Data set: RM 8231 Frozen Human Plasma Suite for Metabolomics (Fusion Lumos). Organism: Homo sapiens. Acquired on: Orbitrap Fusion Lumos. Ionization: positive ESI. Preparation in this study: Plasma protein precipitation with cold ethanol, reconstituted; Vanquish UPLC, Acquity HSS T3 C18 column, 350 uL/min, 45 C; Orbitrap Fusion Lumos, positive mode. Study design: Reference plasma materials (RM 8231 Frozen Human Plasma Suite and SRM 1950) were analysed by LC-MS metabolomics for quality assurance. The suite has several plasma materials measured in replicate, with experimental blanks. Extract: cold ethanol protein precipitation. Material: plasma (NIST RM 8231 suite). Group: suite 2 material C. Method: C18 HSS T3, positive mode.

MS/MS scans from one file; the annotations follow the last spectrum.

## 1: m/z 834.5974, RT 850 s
Masse 60.0803 Int. 3, Masse 71.0724 Int. 2, Masse 86.0958 Int. 18 "C5H12N+", Masse 87.0991 Int. 3, Masse 124.9991 Int. 9 "C2H6O4P+", Masse 146.9810 Int. 9, Masse 184.0726 Int. 100 "C5H15NO4P+", Masse 185.0759 Int. 21, Masse 186.0772 Int. 8
## 2: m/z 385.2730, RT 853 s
Masse 55.0539 Int. 14 "C4H7+", Masse 57.0332 Int. 11 "C3H5O+", Masse 57.0695 Int. 8 "C4H9+", Masse 67.0538 Int. 41 "C5H7+", Masse 69.0694 Int. 12 "C5H9+", Masse 79.0537 Int. 36 "C6H7+", Masse 81.0693 Int. 37 "C6H9+", Masse 83.0485 Int. 9 "C5H7O+", Masse 83.0850 Int. 9 "C6H11+", Masse 91.0536 Int. 34 "C7H7+", Masse 93.0692 Int. 33 "C7H9+", Masse 95.0485 Int. 6 "C6H7O+", Masse 95.0849 Int. 29 "C7H11+", Masse 97.0641 Int. 93 "C6H9O+", Masse 105.0692 Int. 21 "C8H9+", Masse 107.0849 Int. 16 "C8H11+", Masse 109.0641 Int. 100 "C7H9O+", Masse 109.1004 Int. 11 "C8H13+", Masse 117.0691 Int. 11 "C9H9+", Masse 119.0848 Int. 18 "C9H11+", Masse 121.1004 Int. 10 "C9H13+", Masse 123.0797 Int. 13 "C8H11O+", Masse 123.1160 Int. 6 "C9H15+", Masse 129.0693 Int. 5 "C10H9+", Masse 131.0849 Int. 12 "C10H11+", Masse 133.1004 Int. 11 "C10H13+", Masse 135.1161 Int. 8 "C10H15+", Masse 143.0847 Int. 5 "C11H11+", Masse 145.1004 Int. 12 "C11H13+", Masse 147.1160 Int. 7 "C11H15+", Masse 157.1006 Int. 5 "C12H13+", Masse 159.1160 Int. 9 "C12H15+", Masse 161.1319 Int. 6 "C12H17+", Masse 173.1318 Int. 6 "C13H17+", Masse 367.3351 Int. 14, Masse 385.2752 Int. 8 "C25H37O3+ precursor"
## 3: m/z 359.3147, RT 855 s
Masse 55.0538 Int. 10 "C4H7+", Masse 56.0572 Int. 2, Masse 57.0330 Int. 8 "C3H5O+", Masse 57.0694 Int. 100 "C4H9+", Masse 58.0727 Int. 24, Masse 67.0536 Int. 15 "C5H7+", Masse 68.0570 Int. 5, Masse 69.0692 Int. 14 "C5H9+", Masse 70.0725 Int. 4, Masse 71.0848 Int. 66 "C5H11+", Masse 72.0882 Int. 21, Masse 75.0433 Int. 3 "C3H7O2+", Masse 81.0691 Int. 25 "C6H9+", Masse 82.0724 Int. 9, Masse 83.0847 Int. 16 "C6H11+", Masse 84.0881 Int. 7, Masse 85.1004 Int. 34 "C6H13+", Masse 86.1037 Int. 13, Masse 95.0846 Int. 35 "C7H11+", Masse 96.0880 Int. 17, Masse 97.1003 Int. 15 "C7H13+", Masse 98.1037 Int. 7, Masse 109.1002 Int. 17 "C8H13+", Masse 110.1036 Int. 11, Masse 111.1159 Int. 6 "C8H15+", Masse 112.1194 Int. 3, Masse 123.1159 Int. 7 "C9H15+", Masse 124.1192 Int. 5, Masse 137.1315 Int. 4 "C10H17+", Masse 138.1346 Int. 2, Masse 268.2706 Int. 3, Masse 286.2809 Int. 4, Masse 342.3070 Int. 24
## 4: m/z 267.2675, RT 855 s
Masse 55.0539 Int. 30 "C4H7+", Masse 57.0695 Int. 100 "C4H9+", Masse 67.0537 Int. 38 "C5H7+", Masse 69.0694 Int. 25 "C5H9+ (loss of C13H26O)", Masse 71.0850 Int. 48 "C5H11+ (loss of C13H24O)", Masse 79.0536 Int. 2, Masse 81.0693 Int. 43 "C6H9+ (loss of C12H26O)", Masse 83.0849 Int. 18 "C6H11+ (loss of C12H24O)", Masse 85.0641 Int. 4, Masse 85.1005 Int. 19 "C6H13+ (loss of C12H22O)", Masse 95.0848 Int. 56 "C7H11+ (loss of C11H24O)", Masse 97.1005 Int. 13 "C7H13+ (loss of C11H22O)", Masse 109.1004 Int. 19 "C8H13+ (loss of C10H22O)", Masse 111.1161 Int. 4, Masse 123.1161 Int. 5 "C9H15+ (loss of C9H20O)"
## 5: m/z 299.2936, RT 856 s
Masse 55.0539 Int. 32 "C4H7+", Masse 56.0572 Int. 8, Masse 57.0695 Int. 100 "C4H9+", Masse 58.0728 Int. 27, Masse 59.0487 Int. 9 "C3H7O+", Masse 67.0538 Int. 8 "C5H7+", Masse 69.0694 Int. 35 "C5H9+", Masse 70.0727 Int. 11, Masse 71.0486 Int. 6 "C4H7O+", Masse 71.0850 Int. 41 "C5H11+", Masse 72.0884 Int. 16, Masse 73.0642 Int. 10 "C4H9O+", Masse 81.0694 Int. 12 "C6H9+", Masse 82.0727 Int. 6, Masse 83.0850 Int. 20 "C6H11+", Masse 84.0883 Int. 12, Masse 85.1005 Int. 20 "C6H13+", Masse 86.1039 Int. 8, Masse 89.0591 Int. 7, Masse 93.0693 Int. 4 "C7H9+", Masse 94.0731 Int. 3, Masse 95.0849 Int. 10 "C7H11+", Masse 96.0882 Int. 5, Masse 97.0643 Int. 6 "C6H9O+", Masse 97.1006 Int. 12 "C7H13+", Masse 98.1040 Int. 7, Masse 103.0746 Int. 37 "C5H11O2+ (loss of C14H28)", Masse 104.0779 Int. 13, Masse 107.0852 Int. 6 "C8H11+ (loss of C11H28O2)", Masse 109.1004 Int. 5 "C8H13+ (loss of C11H26O2)", Masse 111.0799 Int. 5 "C7H11O+ (loss of C12H28O)", Masse 117.0903 Int. 16 "C6H13O2+ (loss of C13H26)", Masse 118.0934 Int. 8, Masse 121.1011 Int. 3, Masse 125.0950 Int. 3, Masse 131.1063 Int. 6 "C7H15O2+ (loss of C12H24)"
## 6: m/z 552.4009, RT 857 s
Masse 60.0805 Int. 5 "C3H10N+", Masse 86.0960 Int. 15 "C5H12N+", Masse 104.1065 Int. 72 "C5H14NO+", Masse 124.9993 Int. 5 "C2H6O4P+", Masse 184.0727 Int. 100 "C5H15NO4P+", Masse 369.3355 Int. 2, Masse 534.3901 Int. 5, Masse 552.4005 Int. 13 "C28H59NO7P+ precursor"
## 7: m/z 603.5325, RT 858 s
Masse 55.0538 Int. 38 "C4H7+", Masse 57.0694 Int. 58 "C4H9+", Masse 58.0729 Int. 6, Masse 67.0536 Int. 57 "C5H7+", Masse 69.0693 Int. 74 "C5H9+", Masse 71.0849 Int. 37 "C5H11+", Masse 79.0535 Int. 19 "C6H7+", Masse 81.0691 Int. 76 "C6H9+", Masse 82.0727 Int. 6, Masse 83.0848 Int. 58 "C6H11+", Masse 85.1004 Int. 21 "C6H13+", Masse 86.0957 Int. 11, Masse 91.0534 Int. 8 "C7H7+", Masse 93.0691 Int. 38 "C7H9+", Masse 94.0725 Int. 6, Masse 95.0847 Int. 100 "C7H11+", Masse 96.0881 Int. 9, Masse 97.1003 Int. 45 "C7H13+", Masse 107.0846 Int. 19 "C8H11+", Masse 109.1003 Int. 49 "C8H13+", Masse 111.1159 Int. 14 "C8H15+", Masse 121.1003 Int. 35 "C9H13+", Masse 123.1160 Int. 16 "C9H15+", Masse 135.1158 Int. 29 "C10H15+", Masse 137.1315 Int. 8 "C10H17+", Masse 149.1319 Int. 13 "C11H17+", Masse 151.1472 Int. 6 "C11H19+", Masse 163.1468 Int. 6 "C12H19+", Masse 247.2414 Int. 10, Masse 265.2520 Int. 20, Masse 339.2191 Int. 11, Masse 341.1780 Int. 20, Masse 369.2094 Int. 8, Masse 478.3276 Int. 10, Masse 506.3586 Int. 10, Masse 603.5305 Int. 87 "C39H71O4+ precursor"
## 8: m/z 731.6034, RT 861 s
Masse 60.0804 Int. 3, Masse 86.0958 Int. 14 "C5H12N+", Masse 87.0991 Int. 3, Masse 124.9991 Int. 8 "C2H6O4P+", Masse 184.0727 Int. 100 "C5H15NO4P+", Masse 185.0760 Int. 28, Masse 186.0772 Int. 11
## 9: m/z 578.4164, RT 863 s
Masse 55.0538 Int. 4 "C4H7+", Masse 57.0695 Int. 9 "C4H9+", Masse 60.0803 Int. 5 "C3H10N+", Masse 67.0537 Int. 6 "C5H7+", Masse 69.0694 Int. 8 "C5H9+", Masse 71.0850 Int. 6 "C5H11+", Masse 81.0692 Int. 9 "C6H9+", Masse 82.0727 Int. 2, Masse 83.0849 Int. 8 "C6H11+", Masse 85.1005 Int. 3, Masse 86.0957 Int. 13 "C5H12N+", Masse 93.0692 Int. 3, Masse 95.0849 Int. 11 "C7H11+", Masse 96.0882 Int. 2, Masse 97.1005 Int. 6 "C7H13+", Masse 104.1063 Int. 68 "C5H14NO+", Masse 107.0848 Int. 3, Masse 109.1005 Int. 5 "C8H13+", Masse 111.1162 Int. 2, Masse 121.1003 Int. 5 "C9H13+", Masse 123.1158 Int. 2, Masse 124.9991 Int. 6 "C2H6O4P+", Masse 139.1114 Int. 4 "C9H15O+", Masse 184.0727 Int. 100 "C5H15NO4P+", Masse 560.4062 Int. 3, Masse 578.4172 Int. 7 "C30H61NO7P+ precursor"
## 10: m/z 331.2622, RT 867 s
Masse 55.0538 Int. 34 "C4H7+", Masse 57.0695 Int. 49 "C4H9+", Masse 67.0538 Int. 72 "C5H7+", Masse 69.0693 Int. 29 "C5H9+", Masse 79.0536 Int. 35 "C6H7+", Masse 81.0693 Int. 100 "C6H9+", Masse 82.0726 Int. 28, Masse 91.0536 Int. 59 "C7H7+", Masse 93.0692 Int. 49 "C7H9+", Masse 95.0849 Int. 82 "C7H11+", Masse 96.0881 Int. 43, Masse 105.0691 Int. 48 "C8H9+", Masse 107.0848 Int. 38 "C8H11+", Masse 109.1004 Int. 52 "C8H13+", Masse 119.0849 Int. 66 "C9H11+", Masse 120.0885 Int. 36, Masse 121.1004 Int. 49 "C9H13+", Masse 122.1037 Int. 32, Masse 123.1161 Int. 28 "C9H15+", Masse 131.0849 Int. 31 "C10H11+", Masse 133.1005 Int. 68 "C10H13+ (loss of C12H22O2)", Masse 134.1039 Int. 58, Masse 135.1160 Int. 32 "C10H15+ (loss of C12H20O2)", Masse 145.1007 Int. 33 "C11H13+ (loss of C11H22O2)", Masse 146.1039 Int. 28, Masse 147.1160 Int. 37 "C11H15+ (loss of C11H20O2)", Masse 148.1198 Int. 39, Masse 160.1195 Int. 32, Masse 161.1316 Int. 53 "C12H17+ (loss of C10H18O2)", Masse 162.1350 Int. 54, Masse 175.1470 Int. 29 "C13H19+ (loss of C9H16O2)", Masse 176.1507 Int. 44, Masse 202.1664 Int. 37, Masse 244.2132 Int. 32, Masse 268.2137 Int. 41, Masse 286.2236 Int. 55
## 11: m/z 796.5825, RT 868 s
Masse 60.0803 Int. 4, Masse 86.0957 Int. 15 "C5H12N+", Masse 87.0991 Int. 3, Masse 124.9991 Int. 8 "C2H6O4P+", Masse 184.0726 Int. 100 "C5H15NO4P+", Masse 185.0759 Int. 22, Masse 186.0771 Int. 7
## 12: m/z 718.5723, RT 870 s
Masse 60.0805 Int. 3, Masse 86.0960 Int. 12 "C5H12N+", Masse 124.9993 Int. 6 "C2H6O4P+", Masse 184.0727 Int. 100 "C5H15NO4P+", Masse 185.0760 Int. 13, Masse 343.1934 Int. 25

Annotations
1 (834.5974): Lipid PC 40:6 (C48H84NO8P, [M+H]+); chains and positions are not fixed.
2 (385.2730): C25H37O3+; most likely C25H36O3 as [M+H]+. No structure assigned. Class: Steroids and steroid derivatives.
Possible structures (probability): 0.18 Oxprenoate, CCCC1CC2=CC(=O)CCC2(C)C2CCC3(C)C(CCC3(O)CCC(=O)O)C12 as [M+H-H2O]+; 0.05 CC12CCC(=O)C=C1CCC1C2CCC2(C)C(OC(=O)C3CCCC3)CCC12 as [M+H]+; 0.77 none of these
3 (359.3147): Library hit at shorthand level: MG 18:0 | C21H42O4 | [M+H]+. Class: monoacylglycerol.
4 (267.2675): The ion is C18H35O+. Class: Fatty Acyls.
5 (299.2936): C19H39O2+; most likely C19H38O2 as [M+H]+. No structure assigned. Class: Fatty Acyls.
6 (552.4009): [M+H]+ of LPC 20:0, C28H58NO7P (rule-based lipid annotation).
7 (603.5325): Ion C39H71O4+; neutral C39H70O4, RDBE 5; structure open.
8 (731.6034): Fragments are those of a sphingomyelin. Mass fits SM 36:1;O2, C41H83N2O6P, as [M+H]+.
9 (578.4164): Fragments are those of a lysophosphatidylcholine. Mass fits LPC 22:1, C30H60NO7P, as [M+H]+.
10 (331.2622): The ion is C22H35O2+.
11 (796.5825): The ion is C45H83NO8P+. Class: Glycerophospholipids.
12 (718.5723): [M+H]+ of PC O-32:1, C40H80NO7P (rule-based lipid annotation).
